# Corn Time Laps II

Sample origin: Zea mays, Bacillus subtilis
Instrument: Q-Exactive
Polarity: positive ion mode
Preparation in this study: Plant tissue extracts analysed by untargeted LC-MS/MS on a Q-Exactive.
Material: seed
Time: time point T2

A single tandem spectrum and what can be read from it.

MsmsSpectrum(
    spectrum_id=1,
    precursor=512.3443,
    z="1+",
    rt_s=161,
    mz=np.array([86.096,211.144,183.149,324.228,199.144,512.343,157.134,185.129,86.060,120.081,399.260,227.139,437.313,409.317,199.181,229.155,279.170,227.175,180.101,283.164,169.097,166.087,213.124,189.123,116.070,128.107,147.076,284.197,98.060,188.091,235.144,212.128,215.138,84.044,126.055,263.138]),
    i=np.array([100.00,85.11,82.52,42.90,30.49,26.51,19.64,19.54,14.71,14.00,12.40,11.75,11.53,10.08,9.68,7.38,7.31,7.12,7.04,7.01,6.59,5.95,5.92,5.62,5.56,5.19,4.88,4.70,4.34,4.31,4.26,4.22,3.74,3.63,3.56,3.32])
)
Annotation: C25H46N5O6+; most likely C25H45N5O6 as [M+H]+. No structure assigned. Likely class: Polypeptides.
Peaks: 86.060 C4H8NO+ | 86.096 C5H12N+ | 98.060 C5H8NO+ | 116.070 C5H10NO2+ | 120.081 C8H10N+ | 128.107 C7H14NO+ | 147.076 C5H11N2O3+ | 157.134 C8H17N2O+ | 166.087 C9H12NO2+ | 169.097 C8H13N2O2+ | 180.101 C10H14NO2+ | 183.149 C10H19N2O+ | 185.129 C9H17N2O2+ | 188.091 C8H14NO4+ | 189.123 C8H17N2O3+ | 199.144 C10H19N2O2+ | 199.181 C11H23N2O+ | 211.144 C11H19N2O2+ | 212.128 C11H18NO3+ | 213.124 C10H17N2O3+ | 227.139 C11H19N2O3+ | 227.175 C12H23N2O2+ | 229.155 C11H21N2O3+ | 235.144 C13H19N2O2+ | 279.170 C15H23N2O3+ | 284.197 C14H26N3O3+ | 324.228 C17H30N3O3+ | 399.260 C19H35N4O5+ | 409.317 C22H41N4O3+ | 437.313 C23H41N4O4+ | 512.343 C25H46N5O6+ (precursor)
